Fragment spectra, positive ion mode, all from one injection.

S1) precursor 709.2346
85.0289, 9.38 [C4H5O2+] | 263.1068, 6.59 [C18H15O2+] | 266.0948, 7.55 | 276.0780, 11.62 [C18H12O3+•] | 277.0862, 9.21 [C18H13O3+] | 291.1009, 14.93 [C19H15O3+] | 307.0966, 8.90 [C19H15O4+] | 308.1044, 8.18 | 309.1111, 6.85 [C19H17O4+] | 311.1270, 22.07 [C19H19O4+] | 319.0966, 24.12 [C20H15O4+] | 320.1048, 16.98 [C20H16O4+•] | 323.1276, 41.02 [C20H19O4+] | 335.0907, 10.70 [C20H15O5+] | 337.1077, 8.42 [C20H17O5+] | 339.1221, 14.04 [C20H19O5+] | 351.1230, 42.58 [C21H19O5+] | 353.1390, 7.12 [C21H21O5+] | 367.1182, 91.31 [C21H19O6+] | 503.1906, 54.64 [C26H31O10+] | 531.1865, 24.28 [C27H31O11+ loss of C6H10O6] | 709.2343, 100.00 [precursor]
Best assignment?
Ion formula probably C33H41O17+. Confidence 0.84. It comes off at 374 s.

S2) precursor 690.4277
87.0445, 1.94 | 89.0602, 23.94 [C4H9O2+] | 125.0964, 1.85 | 133.0859, 20.24 [C6H13O3+] | 175.0390, 4.01 [C10H7O3+] | 177.1119, 4.31 [C8H17O4+] | 207.0652, 22.71 [C11H11O4+] | 208.0682, 10.93 | 215.1277, 100.00 [C11H19O4+] | 241.1432, 3.07 | 259.1537, 21.80 [C13H23O5+] | 285.1685, 2.48 | 303.1319, 1.62 | 303.1416, 1.58 | 303.1799, 17.49 [C15H27O6+] | 304.1368, 2.61 | 321.1439, 2.99 | 322.1462, 2.66 | 329.1945, 1.52 | 347.2062, 10.05 [C17H31O7+] | 391.2314, 2.43 | 655.3912, 2.54
Identity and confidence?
Likely formula C31H60O15 ([M+NH4]+, ion C31H64NO15+). Confidence 0.96. It comes off at 348 s.
Ranked candidates for C31H60O15 [M+NH4]+: O=C(O)CCCCCCCC(=O)OCCOCCOCCOCCOCCOCCOCCOCCOCCOCCOCCO (in silico), p=20% | not listed, p=80%

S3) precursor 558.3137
57.0706, 4.03 [C4H9+] | 61.0292, 1.14 | 69.0341, 1.50 | 69.0706, 9.92 [C5H9+] | 71.0495, 1.36 | 71.0861, 4.60 [C5H11+] | 73.0655, 2.01 | 85.0290, 21.96 [C4H5O2+] | 85.1017, 1.53 | 89.0602, 17.86 [C4H9O2+] | 91.0394, 2.19 | 97.0290, 4.80 [C5H5O2+] | 109.0288, 1.78 | 111.1171, 63.43 [C8H15+] | 127.0391, 8.42 [C6H7O3+] | 129.1275, 100.00 [C8H17O+] | 145.0496, 20.57 [C6H9O4+] | 163.0603, 6.04 [C6H11O5+] | 199.1693, 18.93 [C12H23O2+] | 217.1798, 20.43 [C12H25O3+] | 396.2417, 1.05
Which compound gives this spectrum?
Likely formula C24H44O13 ([M+NH4]+, ion C24H48NO13+). Class: Fatty Acyls. Confidence 0.99. It comes off at 326 s.

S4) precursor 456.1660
60.0452, 3.91 | 69.0344, 1.55 | 85.0290, 6.43 [C4H5O2+] | 97.0289, 1.09 | 127.0385, 1.77 | 145.0502, 1.21 | 163.0390, 28.81 [C9H7O3+] | 217.0649, 19.78 [C16H9O+] | 223.0750, 7.75 [C15H11O2+] | 234.0913, 2.68 | 235.0753, 100.00 [C16H11O2+] | 252.1022, 5.08 [C16H14NO2+] | 294.1128, 5.77 [C18H16NO3+ loss of C6H10O5] | 313.1288, 2.23
What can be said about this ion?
The ion is best explained as C24H26NO8+. It comes off at 343 s.

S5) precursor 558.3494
82.8708, 1.43 | 83.0867, 1.07 | 89.0602, 13.31 [C4H9O2+] | 103.9696, 1.04 | 125.1482, 1.23 | 133.0859, 10.40 [C6H13O3+] | 177.1118, 3.01 | 197.1153, 1.38 | 215.1277, 100.00 [C11H19O4+] | 217.8548, 1.46 | 241.1429, 1.75 | 259.1537, 17.92 [C13H23O5+] | 303.1803, 16.97 [C15H27O6+] | 347.2076, 6.21 | 391.2287, 1.72 | 435.2590, 2.67 | 479.2829, 1.35 | 523.3086, 8.35 | 541.3196, 1.83
Annotation?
Likely formula C25H48O12 ([M+NH4]+, ion C25H52NO12+). Confidence 0.99. It comes off at 343 s.
Ranked candidates for C25H48O12 [M+NH4]+: O=C(O)CCCCCCCC(=O)OCCOCCOCCOCCOCCOCCOCCOCCO (in silico), p=13% | O=C(CCCCCCCC(=O)OCCOCCOCCOCCO)OCCOCCOCCOCCO (in silico), p=9% | not listed, p=78%

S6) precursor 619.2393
107.0495, 33.42 [C7H7O+] | 127.0390, 9.50 [C6H7O3+] | 161.0960, 15.86 [C11H13O+] | 163.1115, 11.69 [C11H15O+] | 177.0547, 14.21 [C10H9O3+] | 189.0916, 10.05 [C12H13O2+] | 197.0959, 12.33 [C14H13O+] | 207.1011, 9.22 [C12H15O3+] | 239.1429, 21.44 [C17H19O+] | 249.1280, 16.85 [C18H17O+] | 265.1546, 12.65 | 267.1379, 100.00 [C18H19O2+] | 285.1484, 18.16 [C18H21O3+] | 295.1326, 45.61 [C19H19O3+] | 313.1440, 16.30 [C19H21O4+] | 323.1497, 9.53 [C17H23O6+] | 351.1436, 26.76 [C18H23O7+] | 401.1941, 12.07 | 429.1910, 40.82 [C24H29O7+ loss of C7H10O6] | 439.1756, 13.94 [C25H27O7+ loss of C6H12O6] | 457.1852, 43.97 [C25H29O8+ loss of C6H10O5] | 619.2305, 14.29
Which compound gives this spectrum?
Composition C31H39O13+; not identified further. Confidence 0.95. It comes off at 327 s.

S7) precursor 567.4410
67.0549, 12.26 [C5H7+] | 79.0549, 12.02 [C6H7+] | 81.0705, 13.10 [C6H9+] | 93.0703, 16.70 [C7H9+] | 95.0861, 16.71 [C7H11+] | 105.0704, 6.21 [C8H9+] | 107.0857, 8.50 [C8H11+] | 109.1015, 9.27 [C8H13+] | 119.0856, 6.56 [C9H11+] | 121.1014, 20.78 [C9H13+] | 133.1014, 11.15 [C10H13+] | 135.1170, 10.14 [C10H15+] | 145.1012, 6.63 [C11H13+] | 147.1171, 6.00 [C11H15+] | 149.1331, 6.74 [C11H17+] | 159.1165, 6.26 [C12H15+] | 161.1324, 5.51 [C12H17+] | 213.1639, 5.03 [C16H21+] | 261.2204, 5.80 [C18H29O+] | 493.4043, 9.01 [C34H53O2+ loss of C3H6O2] | 511.4154, 9.72 [C34H55O3+ loss of C3H4O] | 567.4404, 100.00 [precursor]
Annotation?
Composition C37H59O4+; not identified further. Confidence 0.99. It comes off at 436 s.

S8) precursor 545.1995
85.0289, 0.54 | 97.0628, 8.70 [C4H10NaO+] | 107.0495, 46.12 [C7H7O+] | 129.0311, 7.97 [C7H6NaO+] | 159.0417, 27.42 [C8H8NaO2+] | 177.0527, 0.74 | 185.0420, 11.58 [C6H10NaO5+] | 277.1046, 22.45 [C13H18NaO5+] | 291.0837, 0.95 | 365.1572, 1.55 | 382.2629, 0.78 | 383.1455, 1.62 | 383.2695, 1.85 | 427.1391, 0.77 | 439.1574, 8.25 [C19H28NaO10+ loss of C7H6O] | 545.1992, 100.00 [precursor]
Annotation?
Likely formula C26H34O11 ([M+Na]+, ion C26H34NaO11+). Class: Organooxygen compounds. Confidence 0.98. It comes off at 345 s.

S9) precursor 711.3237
109.1015, 6.67 [C8H13+] | 119.0858, 4.23 [C9H11+] | 127.0389, 1.38 | 135.1169, 10.89 [C10H15+] | 145.0282, 3.31 | 163.0388, 2.19 | 175.1482, 8.36 [C13H19+] | 177.0547, 100.00 [C10H9O3+] | 193.1588, 14.75 [C13H21O+] | 195.0650, 2.34 | 211.1694, 26.15 [C13H23O2+] | 321.0970, 7.66 [C16H17O7+] | 339.0704, 1.05 | 339.1074, 9.69 [C16H19O8+]
Identity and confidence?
Composition C35H51O15+; not identified further. Confidence 0.97. It comes off at 320 s.

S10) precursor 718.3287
93.0701, 2.49 | 128.0705, 4.90 | 135.1173, 4.37 [C10H15+] | 153.1275, 21.45 [C10H17O+] | 175.0389, 3.09 | 197.0798, 2.36 | 207.0653, 100.00 [C11H11O4+] | 230.0606, 1.70 | 277.0912, 1.86 | 351.1083, 7.37 [C17H19O8+] | 369.1179, 11.60 [C17H21O9+] | 384.7997, 2.01
Best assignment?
Likely formula C33H48O16 ([M+NH4]+, ion C33H52NO16+). Confidence 0.99. It comes off at 326 s.

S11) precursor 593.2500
177.0547, 17.00 [C10H9O3+] | 265.1544, 4.50 [C14H21N2O3+] | 291.1335, 2.11 | 297.0740, 1.22 | 301.1071, 100.00 [C17H17O5+] | 329.1019, 25.46 [C18H17O6+] | 417.2018, 4.85 [C22H29N2O6+ loss of C10H8O3]
Best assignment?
Likely formula C32H36N2O9 ([M+H]+, ion C32H37N2O9+). Confidence 0.97. It comes off at 383 s.
Ranked candidates for C32H36N2O9 [M+H]+: COc1cc(C=CC(=O)NCCCCNC(=O)C(=Cc2ccc(O)c(OC)c2)c2cc(OC)c(O)c(OC)c2)ccc1O (in silico), p=20% | not listed, p=80%

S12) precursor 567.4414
67.0549, 11.82 [C5H7+] | 79.0548, 16.85 [C6H7+] | 81.0704, 17.11 [C6H9+] | 91.0548, 4.62 [C7H7+] | 93.0703, 24.78 [C7H9+] | 95.0860, 17.48 [C7H11+] | 105.0704, 6.88 [C8H9+] | 107.0859, 8.71 [C8H11+] | 109.1014, 9.83 [C8H13+] | 119.0857, 9.16 [C9H11+] | 121.1014, 31.91 [C9H13+] | 131.0854, 5.99 [C10H11+] | 133.1012, 10.16 [C10H13+] | 135.1167, 10.85 [C10H15+] | 145.1013, 6.20 [C11H13+] | 147.1168, 7.21 [C11H15+] | 149.1327, 4.71 [C11H17+] | 159.1169, 8.42 [C12H15+] | 173.1327, 5.84 [C13H17+] | 493.4046, 6.15 [C34H53O2+ loss of C3H6O2] | 511.4143, 8.43 [C34H55O3+ loss of C3H4O] | 567.4405, 100.00 [precursor]
What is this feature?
Composition C37H59O4+; not identified further. Confidence 0.99. It comes off at 507 s.

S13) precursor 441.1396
81.0704, 5.26 [C6H9+] | 85.0291, 5.65 [C4H5O2+] | 97.0287, 5.45 [C5H5O2+] | 109.0290, 5.46 [C6H5O2+] | 109.1014, 5.17 [C8H13+] | 145.0647, 7.02 [C10H9O+] | 165.0909, 5.74 [C10H13O2+] | 173.0599, 35.11 [C11H9O2+] | 177.0537, 7.89 | 190.0625, 8.98 | 191.0696, 6.02 [C11H11O3+] | 193.0854, 9.44 [C11H13O3+] | 205.0860, 12.11 [C12H13O3+] | 217.0502, 10.30 [C12H9O4+] | 217.0857, 33.98 [C13H13O3+] | 219.0651, 50.44 [C12H11O4+] | 231.0656, 7.54 [C13H11O4+] | 235.0597, 12.10 [C12H11O5+] | 237.0762, 9.80 [C12H13O5+] | 249.0755, 16.89 [C13H13O5+ loss of C7H12O6] | 261.0761, 51.81 [C14H13O5+ loss of C6H12O6] | 279.0862, 100.00 [C14H15O6+ loss of C6H10O5]
Annotation?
Composition C20H25O11+; not identified further. Confidence 1.00. It comes off at 348 s.

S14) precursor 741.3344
109.1015, 5.51 [C8H13+] | 119.0857, 4.00 | 133.1012, 1.17 | 135.1169, 9.87 [C10H15+] | 175.0391, 7.98 [C10H7O3+] | 175.1481, 7.28 [C13H19+] | 193.1588, 12.87 [C13H21O+] | 207.0652, 100.00 [C11H11O4+] | 211.1693, 20.86 [C13H23O2+] | 225.0757, 1.15 | 351.1074, 6.54 [C17H19O8+] | 369.1180, 9.35 [C17H21O9+]
Which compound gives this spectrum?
Composition C36H53O16+; not identified further. Confidence 0.99. It comes off at 316 s.

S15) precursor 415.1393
95.0861, 1.85 | 96.0813, 1.43 | 107.0496, 14.31 [C7H7O+] | 167.0703, 100.00 [C9H11O3+] | 181.0494, 38.89 [C9H9O4+] | 191.0702, 1.56 | 195.0652, 25.66 [C10H11O4+] | 201.0549, 17.59 [C12H9O3+] | 205.0858, 7.09 [C12H13O3+] | 233.0807, 31.40 [C13H13O4+ loss of C9H10O4] | 235.0969, 2.34 | 337.1052, 2.87 | 387.1431, 31.25 [C21H23O7+ loss of CO] | 397.1252, 3.11 | 403.0752, 1.77 | 415.1381, 16.76 [precursor]
Best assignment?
Composition C22H23O8+; not identified further. Confidence 0.99. It comes off at 381 s.

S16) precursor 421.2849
149.0962, 18.33 [C10H13O+] | 160.0759, 1.00 | 161.0961, 2.24 | 174.0913, 1.84 | 174.1043, 1.23 | 175.1118, 3.99 | 184.0757, 1.13 | 186.0913, 34.59 [C12H12NO+] | 188.1075, 2.38 | 189.1274, 41.77 [C13H17O+] | 200.1075, 3.99 | 203.1179, 40.80 [C12H15N2O+] | 203.1416, 1.72 | 205.1587, 44.95 [C14H21O+] | 212.1069, 14.99 [C14H14NO+] | 229.1338, 6.52 [C14H17N2O+ loss of C13H20O] | 245.1899, 100.00 [C17H25O+ loss of C10H12N2O] | 247.2061, 1.54 | 404.2582, 10.38 [C27H34NO2+ loss of NH3] | 421.2844, 12.63 [precursor]
What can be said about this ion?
Composition C27H37N2O2+; not identified further. Confidence 0.99. It comes off at 421 s.

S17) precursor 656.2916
137.0596, 1.42 | 145.0287, 2.63 | 167.0701, 4.74 [C9H11O3+] | 175.0392, 2.94 | 177.0546, 100.00 [C10H9O3+] | 195.0652, 2.18 | 207.0652, 45.04 [C11H11O4+] | 209.0806, 1.23 | 279.0860, 2.09 | 321.0969, 10.96 [C16H17O7+] | 339.1077, 7.89 [C16H19O8+] | 351.1064, 4.04 [C17H19O8+] | 369.1180, 3.34
What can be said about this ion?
Likely formula C31H42O14 ([M+NH4]+, ion C31H46NO14+). Class: Prenol lipids. Confidence 0.98. It comes off at 356 s.

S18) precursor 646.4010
87.0451, 2.01 | 89.0602, 23.07 [C4H9O2+] | 97.1021, 1.14 | 107.0497, 1.40 | 117.0914, 1.05 | 125.0964, 1.22 | 131.0715, 1.23 | 133.0860, 19.34 [C6H13O3+] | 167.0703, 1.15 | 177.1121, 5.25 [C8H17O4+] | 187.1074, 1.03 | 197.1182, 2.05 | 215.1278, 100.00 [C11H19O4+] | 221.1386, 1.29 | 241.1434, 3.65 | 259.1535, 22.23 [C13H23O5+] | 285.1698, 1.85 | 303.1804, 20.19 [C15H27O6+] | 347.2067, 8.25 [C17H31O7+] | 391.2346, 2.90 | 435.2575, 1.84 | 611.3652, 4.42 [C29H55O13+ loss of H2O + NH3]
What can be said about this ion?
Likely formula C29H56O14 ([M+NH4]+, ion C29H60NO14+). Confidence 0.99. It comes off at 346 s.
Ranked candidates for C29H56O14 [M+NH4]+: O=C(O)CCCCCCCC(=O)OCCOCCOCCOCCOCCOCCOCCOCCOCCOCCO (in silico), p=16% | not listed, p=84%

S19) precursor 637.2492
107.0495, 33.40 [C7H7O+] | 161.0959, 16.06 [C11H13O+] | 163.1120, 14.59 [C11H15O+] | 189.0913, 7.37 [C12H13O2+] | 192.0392, 19.06 | 197.0954, 10.80 [C14H13O+] | 207.1017, 9.32 [C12H15O3+] | 239.1437, 12.96 [C17H19O+] | 249.1277, 9.00 [C18H17O+] | 267.1380, 74.27 [C18H19O2+] | 285.1496, 13.29 [C18H21O3+] | 289.1409, 6.79 | 295.1325, 11.83 [C19H19O3+] | 313.1443, 9.92 [C19H21O4+] | 333.1331, 6.75 [C18H21O6+] | 351.1448, 23.01 [C18H23O7+] | 395.1317, 24.78 | 401.1977, 14.98 [C23H29O6+] | 429.1896, 22.39 [C24H29O7+] | 457.1838, 14.95 [C25H29O8+ loss of C6H12O6] | 467.1866, 6.26 | 637.2465, 100.00 [precursor]
Best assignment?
Composition C31H41O14+; not identified further. Confidence 0.96. It comes off at 327 s.

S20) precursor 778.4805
83.0121, 2.20 | 87.0446, 4.50 [C4H7O2+] | 89.0601, 33.81 [C4H9O2+] | 133.0861, 28.12 [C6H13O3+] | 177.1122, 6.44 [C8H17O4+] | 184.0735, 6.08 | 215.1278, 100.00 [C11H19O4+] | 241.1420, 3.58 | 259.1538, 25.73 [C13H23O5+] | 285.1685, 3.81 | 303.1794, 20.29 [C15H27O6+] | 329.1941, 3.10 | 347.2045, 7.41 | 391.2364, 2.95 | 434.2129, 2.73 | 501.5391, 2.35 | 555.3126, 2.48 | 664.5942, 2.72
Which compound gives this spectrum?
Likely formula C35H68O17 ([M+NH4]+, ion C35H72NO17+). Confidence 0.98. It comes off at 350 s.
Ranked candidates for C35H68O17 [M+NH4]+: O=C(O)CCCCCCCC(=O)OCCOCCOCCOCCOCCOCCOCCOCCOCCOCCOCCOCCOCCO (in silico), p=22% | not listed, p=78%

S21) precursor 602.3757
89.0602, 18.93 [C4H9O2+] | 125.0966, 2.03 | 133.0859, 15.20 [C6H13O3+] | 177.1119, 4.60 [C8H17O4+] | 197.1176, 1.52 | 215.1278, 100.00 [C11H19O4+] | 241.1440, 1.99 | 259.1538, 21.25 [C13H23O5+] | 275.0260, 1.22 | 285.1708, 1.36 | 303.1799, 19.04 [C15H27O6+] | 347.2061, 7.85 | 391.2309, 3.18 | 435.2571, 1.18 | 523.3113, 1.40 | 564.7046, 1.13 | 567.3365, 8.26 [C27H51O12+ loss of H2O + NH3] | 585.3555, 1.05
What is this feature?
Likely formula C27H52O13 ([M+NH4]+, ion C27H56NO13+). Confidence 0.98. It comes off at 345 s.
Ranked candidates for C27H52O13 [M+NH4]+: O=C(O)CCCCCCCC(=O)OCCOCCOCCOCCOCCOCCOCCOCCOCCO (in silico), p=15% | O=C(CCCCCCCC(=O)OCCOCCOCCOCCOCCO)OCCOCCOCCOCCO (in silico), p=7% | not listed, p=78%

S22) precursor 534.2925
71.0498, 21.80 [C4H7O+] | 81.0340, 4.27 [C5H5O+] | 83.0500, 6.52 [C5H7O+] | 85.0290, 57.13 [C4H5O2+] | 105.0705, 6.59 [C8H9+] | 107.0494, 14.45 [C7H7O+] | 107.0862, 4.28 [C8H11+] | 111.0442, 4.17 [C6H7O2+] | 119.0865, 5.88 [C9H11+] | 127.0388, 8.25 [C6H7O3+] | 129.0547, 46.17 [C6H9O3+] | 131.0859, 5.73 [C10H11+] | 133.1014, 16.44 [C10H13+] | 145.0491, 5.87 [C6H9O4+] | 147.0651, 20.85 [C6H11O4+] | 147.1169, 87.35 [C11H15+] | 163.0389, 51.56 [C9H7O3+] | 173.1325, 64.55 [C13H17+] | 175.1482, 75.54 [C13H19+] | 191.1431, 100.00 [C13H19O+] | 388.4783, 5.37 | 492.4046, 4.82
What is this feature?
Likely formula C25H40O11 ([M+NH4]+, ion C25H44NO11+). Confidence 0.96. It comes off at 318 s.

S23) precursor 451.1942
65.9543, 1.47 | 137.0597, 3.71 [C8H9O2+] | 153.1956, 1.48 | 167.0699, 3.17 [C9H11O3+] | 179.0703, 2.08 [C10H11O3+] | 181.0494, 8.55 [C9H9O4+] | 185.0421, 6.66 [C6H10NaO5+] | 207.0644, 2.22 [C11H11O4+] | 215.0691, 1.78 [C11H12NaO3+] | 288.1324, 16.46 [C15H21NaO4+•] | 289.1402, 10.21 [C15H22NaO4+ loss of C6H10O5] | 313.1061, 2.20 [C18H17O5+ loss of C3H15NaO4] | 330.1108, 6.19 | 345.1308, 5.19 [C17H22NaO6+ loss of C4H10O3] | 386.4526, 1.77 | 451.1936, 100.00 [precursor]
Which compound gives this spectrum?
Likely formula C21H32O9 ([M+Na]+, ion C21H32NaO9+). Confidence 0.97. It comes off at 367 s.
Ranked candidates for C21H32O9 [M+Na]+: CCCCOCC=Cc1cc(OC)c(OC2OC(CO)C(O)C(O)C2O)c(OC)c1, p=46% | CC(=CCCC(C)c1cc(O)c(C)c(O)c1OC1OC(CO)C(O)C(O)C1O)CO, p=10% | not listed, p=44%

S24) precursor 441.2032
72.0814, 1.14 | 89.1075, 1.10 | 145.0284, 7.73 [C9H5O2+] | 165.0907, 1.40 | 177.0546, 100.00 [C10H9O3+] | 207.0650, 2.08 | 248.1272, 3.41 [C14H18NO3+ loss of C10H11NO3] | 265.1546, 39.45 [C14H21N2O3+ loss of C10H8O3] | 291.1333, 2.53 [C15H19N2O4+ loss of C9H10O2] | 441.1985, 3.22 [precursor]
Identity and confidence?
[M+H]+ of C24H28N2O6. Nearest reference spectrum Diferuloyl putrescine, C(CCNC(=O)C=Cc1ccc(O)c(OC)c1)CNC(=O)C=Cc1ccc(O)c(OC)c1; the fit is partial, so an isomer is as likely. (Benzenoids / Phenols). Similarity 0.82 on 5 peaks. It comes off at 332 s.

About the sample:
Species: Nandina domestica
MS platform: Orbitrap Fusion
Study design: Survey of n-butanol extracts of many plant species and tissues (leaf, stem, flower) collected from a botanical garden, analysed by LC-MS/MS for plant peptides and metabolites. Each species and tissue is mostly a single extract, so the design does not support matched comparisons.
Sample: material: leaf; setting: botanical garden, adult live plants
Dataset: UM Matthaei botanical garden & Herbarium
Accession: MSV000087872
